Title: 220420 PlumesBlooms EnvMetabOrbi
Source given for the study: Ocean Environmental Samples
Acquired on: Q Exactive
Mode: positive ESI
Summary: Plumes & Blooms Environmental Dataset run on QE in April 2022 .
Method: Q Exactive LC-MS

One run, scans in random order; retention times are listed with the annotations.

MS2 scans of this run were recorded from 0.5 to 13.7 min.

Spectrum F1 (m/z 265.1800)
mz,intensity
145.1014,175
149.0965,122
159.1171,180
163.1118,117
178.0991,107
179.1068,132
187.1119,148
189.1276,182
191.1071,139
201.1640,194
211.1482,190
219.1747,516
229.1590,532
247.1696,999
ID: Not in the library, but it fragments like Damsin (C=C1C(=O)OC2C1CCC(C)C1CCC(=O)C12C) offset by +16.0313 = +CH4. Formula C16H24O3, [M+H]+. The link is tentative. Retention 556 s.

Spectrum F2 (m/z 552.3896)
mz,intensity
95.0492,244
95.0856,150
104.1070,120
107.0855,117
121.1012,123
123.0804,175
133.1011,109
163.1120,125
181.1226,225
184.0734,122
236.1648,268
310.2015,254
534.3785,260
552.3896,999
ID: Peaks explained: 534.3785 C31H52NO6+, 310.2015 C17H28NO4+, 236.1648 C14H22NO2+, 181.1226 C11H17O2+, 123.0804 C8H11O+, 95.0492 C6H7O+. Ion C31H54NO7+; neutral C31H53NO7, RDBE 6; structure open. Retention 507 s.

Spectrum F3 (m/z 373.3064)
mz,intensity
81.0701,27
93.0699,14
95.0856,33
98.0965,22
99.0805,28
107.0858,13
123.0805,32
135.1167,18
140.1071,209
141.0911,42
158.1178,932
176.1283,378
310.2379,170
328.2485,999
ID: Ion formula probably C20H41N2O4+. Estimated probability 0.71. Retention 529 s.

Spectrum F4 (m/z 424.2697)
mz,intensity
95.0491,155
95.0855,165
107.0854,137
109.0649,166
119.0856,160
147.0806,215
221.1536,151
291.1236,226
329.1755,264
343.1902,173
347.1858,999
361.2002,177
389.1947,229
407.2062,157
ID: Peaks explained: 347.1858 C20H27O5+, 329.1755 C20H25O4+, 147.0806 C10H11O+. Ion C23H38NO6+, likely [M+NH4]+ of C23H34O6; structure open. Estimated probability 0.94. Retention 510 s.

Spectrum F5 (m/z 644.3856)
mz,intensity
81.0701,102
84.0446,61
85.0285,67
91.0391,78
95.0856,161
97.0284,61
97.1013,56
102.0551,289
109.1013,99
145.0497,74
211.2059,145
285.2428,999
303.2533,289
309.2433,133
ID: Composition C29H58NO14+; not identified further. Likely class: Glycerolipids. Estimated probability 0.99. Retention 566 s.

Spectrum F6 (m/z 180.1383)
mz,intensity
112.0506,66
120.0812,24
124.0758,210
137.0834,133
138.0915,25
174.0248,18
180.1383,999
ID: Composition C11H18NO+; not identified further. Estimated probability 1.00. Retention 514 s.

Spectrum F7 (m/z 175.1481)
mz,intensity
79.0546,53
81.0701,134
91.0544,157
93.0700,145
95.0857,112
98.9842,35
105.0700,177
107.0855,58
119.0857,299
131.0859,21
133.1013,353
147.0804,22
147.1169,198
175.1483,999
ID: Fragment formulas: 133.1013 C10H13+, 119.0857 C9H11+. Composition C13H19+; not identified further. Estimated probability 1.00. Retention 553 s.
Candidates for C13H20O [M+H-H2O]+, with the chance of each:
  2,5,5-trimethyl-1,3,6,7-tetrahydronaphthalen-2-ol, CC1(O)CC=C2C(=CCCC2(C)C)C1: 0.12
  CC1=CC2=CC(O)CC(C)(C)C2CC1 (in silico): 0.03
  none of these: 0.85

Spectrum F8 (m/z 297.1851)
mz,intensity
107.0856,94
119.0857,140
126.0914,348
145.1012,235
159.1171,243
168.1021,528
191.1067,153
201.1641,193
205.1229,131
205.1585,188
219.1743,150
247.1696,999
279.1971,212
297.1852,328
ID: Peaks explained: 247.1696 C16H23O2+, 205.1585 C14H21O+, 201.1641 C15H21+, 191.1067 C12H15O2+, 159.1171 C12H15+, 145.1012 C11H13+. Composition C20H25O2+; not identified further. Estimated probability 1.00. Retention 542 s.

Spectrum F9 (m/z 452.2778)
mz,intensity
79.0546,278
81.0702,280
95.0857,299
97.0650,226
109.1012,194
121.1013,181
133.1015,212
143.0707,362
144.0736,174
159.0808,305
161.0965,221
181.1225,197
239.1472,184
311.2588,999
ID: [M+H]+ of LPE 16:1, C21H42NO7P (rule-based lipid annotation). Double-bond position and branching are not determined. Retention 575 s.

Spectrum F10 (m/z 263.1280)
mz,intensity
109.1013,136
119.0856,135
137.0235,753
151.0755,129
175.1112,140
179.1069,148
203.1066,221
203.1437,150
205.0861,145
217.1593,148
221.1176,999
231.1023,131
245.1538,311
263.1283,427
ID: Composition C15H19O4+; not identified further. Estimated probability 1.00. Retention 531 s.

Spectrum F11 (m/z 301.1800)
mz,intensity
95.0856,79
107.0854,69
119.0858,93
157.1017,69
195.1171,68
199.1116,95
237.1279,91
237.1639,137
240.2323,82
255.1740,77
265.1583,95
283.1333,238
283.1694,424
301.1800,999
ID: Composition C19H25O3+; not identified further. Estimated probability 1.00. Retention 539 s.

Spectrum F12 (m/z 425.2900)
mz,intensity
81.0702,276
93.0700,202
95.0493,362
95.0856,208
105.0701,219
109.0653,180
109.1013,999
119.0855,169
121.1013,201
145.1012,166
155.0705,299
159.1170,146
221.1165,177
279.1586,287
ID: Ion C24H41O6+, likely [M+H]+ of C24H40O6; structure open. Estimated probability 0.90. Retention 572 s.

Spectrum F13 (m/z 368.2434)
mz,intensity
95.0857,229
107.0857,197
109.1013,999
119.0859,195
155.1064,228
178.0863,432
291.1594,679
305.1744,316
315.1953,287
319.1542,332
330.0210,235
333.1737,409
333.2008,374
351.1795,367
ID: Main product ions: 291.1594 C17H23O4+, 109.1013 C8H13+. Composition C20H34NO5+; not identified further. Estimated probability 0.99. Retention 508 s.

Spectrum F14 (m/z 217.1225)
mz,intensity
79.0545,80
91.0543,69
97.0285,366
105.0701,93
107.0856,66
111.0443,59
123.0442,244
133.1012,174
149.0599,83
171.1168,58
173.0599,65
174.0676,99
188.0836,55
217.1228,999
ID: Composition C14H17O2+; not identified further. Estimated probability 1.00. Retention 565 s.

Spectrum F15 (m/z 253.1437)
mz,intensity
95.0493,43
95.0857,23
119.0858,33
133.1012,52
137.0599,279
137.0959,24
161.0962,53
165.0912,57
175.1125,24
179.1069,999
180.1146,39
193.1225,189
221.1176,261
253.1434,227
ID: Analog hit: Methyl jasmonate | CCC=CCC1C(=O)CCC1CC(=O)OC | [M+H-H2O]+ | delta +46.0055 | +CH2O2. That gives C14H21O4+. Treat the relationship as a lead only. Retention 570 s.

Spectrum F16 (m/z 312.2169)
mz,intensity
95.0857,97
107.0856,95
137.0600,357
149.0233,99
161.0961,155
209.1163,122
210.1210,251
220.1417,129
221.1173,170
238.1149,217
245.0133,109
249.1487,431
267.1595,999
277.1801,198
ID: Fragment formulas: 277.1801 C17H25O3+, 267.1595 C15H23O4+, 249.1487 C15H21O3+, 137.0600 C8H9O2+. Ion C17H30NO4+, likely [M+NH4]+ of C17H26O4; structure open. Estimated probability 0.91. Retention 553 s.

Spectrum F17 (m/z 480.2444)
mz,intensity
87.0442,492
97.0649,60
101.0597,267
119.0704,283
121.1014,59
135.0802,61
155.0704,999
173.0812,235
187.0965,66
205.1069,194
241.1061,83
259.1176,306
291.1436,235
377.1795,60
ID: Main product ions: 155.0704 C8H11O3+, 87.0442 C4H7O2+. Ion C21H38NO11+, likely [M+NH4]+ of C21H34O11; structure open. Likely class: Carboxylic acids and derivatives. Estimated probability 0.96. Retention 506 s.
Candidates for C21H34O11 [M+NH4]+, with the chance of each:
  COC(=O)CC(C)OC(=O)CC(C)OC(=O)CC(C)OC(=O)CC(C)OC(=O)CC(C)O (in silico): 0.18
  none of these: 0.82

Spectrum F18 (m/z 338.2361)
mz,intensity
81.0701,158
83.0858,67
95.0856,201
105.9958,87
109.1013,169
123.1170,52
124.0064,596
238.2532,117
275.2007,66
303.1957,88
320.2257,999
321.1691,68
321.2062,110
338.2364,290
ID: Ion C16H36NO4S+, likely [M+H]+ of C16H35NO4S; structure open. Likely class: Organic sulfonic acids and derivatives. Estimated probability 0.97. Retention 557 s.
Candidates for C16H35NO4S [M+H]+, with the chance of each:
  CCCCCCCCCCCCCC(O)C(N)CS(=O)(=O)O (in silico): 0.12
  none of these: 0.88

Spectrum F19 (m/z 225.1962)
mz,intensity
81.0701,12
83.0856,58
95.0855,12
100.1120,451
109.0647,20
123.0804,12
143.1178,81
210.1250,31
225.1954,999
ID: Fragment formulas: 143.1178 C7H15N2O+, 109.0647 C7H9O+, 100.1120 C6H14N+, 83.0856 C6H11+. Composition C13H25N2O+; not identified further. Likely class: Organic carbonic acids and derivatives. Estimated probability 1.00. Retention 503 s.

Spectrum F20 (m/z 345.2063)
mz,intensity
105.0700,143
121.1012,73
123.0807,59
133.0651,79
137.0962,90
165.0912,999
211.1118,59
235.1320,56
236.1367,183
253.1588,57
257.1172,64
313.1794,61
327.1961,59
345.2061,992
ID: Main product ions: 165.0912 C10H13O2+, 137.0962 C9H13O+, 105.0700 C8H9+. Composition C21H29O4+; not identified further. Estimated probability 1.00. Retention 512 s.

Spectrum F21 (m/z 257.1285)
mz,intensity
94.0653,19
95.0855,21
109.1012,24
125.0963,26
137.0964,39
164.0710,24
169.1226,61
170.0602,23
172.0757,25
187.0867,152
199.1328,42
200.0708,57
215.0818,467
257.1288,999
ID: Main product ions: 215.0818 C12H11N2O2+, 200.0708 C12H10NO2+, 187.0867 C11H11N2O+, 172.0757 C11H10NO+, 170.0602 C11H8NO+, 164.0710 C9H10NO2+. Level 3: C15H16N2O2 | [M+H]+ | IPPD-Q or isomer | CC(C)NC1=CC(=O)C(Nc2ccccc2)=CC1=O. Retention 528 s.

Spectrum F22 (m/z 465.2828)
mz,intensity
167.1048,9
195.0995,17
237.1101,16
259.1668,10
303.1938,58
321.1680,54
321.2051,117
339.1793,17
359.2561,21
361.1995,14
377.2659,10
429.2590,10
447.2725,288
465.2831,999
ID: Ion C24H42NaO7+, likely [M+Na]+ of C24H42O7; structure open. Estimated probability 0.98. Retention 570 s.

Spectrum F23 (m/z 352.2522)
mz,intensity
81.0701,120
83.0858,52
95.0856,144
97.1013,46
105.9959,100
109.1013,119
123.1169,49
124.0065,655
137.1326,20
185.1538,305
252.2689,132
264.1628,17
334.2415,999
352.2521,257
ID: Ion C17H38NO4S+, likely [M+H]+ of C17H37NO4S; structure open. Likely class: Organic sulfonic acids and derivatives. Estimated probability 0.98. Retention 575 s.
Candidates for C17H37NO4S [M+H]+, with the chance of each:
  Capnine, CC(C)CCCCCCCCCCCC(O)C(N)CS(=O)(=O)O: 0.30
  CCCCCCCCCCCCCCC(O)C(N)CS(=O)(=O)O (in silico): 0.08
  none of these: 0.62

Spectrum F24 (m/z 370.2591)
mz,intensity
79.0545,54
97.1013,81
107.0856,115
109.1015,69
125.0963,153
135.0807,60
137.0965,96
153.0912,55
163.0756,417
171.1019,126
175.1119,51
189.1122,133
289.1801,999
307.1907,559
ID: Fragments: 307.1907 C18H27O4+, 289.1801 C18H25O3+, 189.1122 C9H17O4+, 171.1019 C9H15O3+, 163.0756 C10H11O2+, 125.0963 C8H13O+. Ion C20H36NO5+, likely [M+NH4]+ of C20H32O5; structure open. Estimated probability 0.97. Retention 520 s.

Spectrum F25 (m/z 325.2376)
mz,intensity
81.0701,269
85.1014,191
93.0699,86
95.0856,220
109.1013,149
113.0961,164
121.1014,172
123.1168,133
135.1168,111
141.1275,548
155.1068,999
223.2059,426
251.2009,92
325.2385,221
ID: Composition C19H33O4+; not identified further. Estimated probability 0.99. Retention 578 s.

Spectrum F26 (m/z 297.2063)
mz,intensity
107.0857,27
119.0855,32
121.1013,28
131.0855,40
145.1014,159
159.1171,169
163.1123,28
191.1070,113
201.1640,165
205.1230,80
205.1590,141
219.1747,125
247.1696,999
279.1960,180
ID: Composition C17H29O4+; not identified further. Estimated probability 1.00. Retention 544 s.
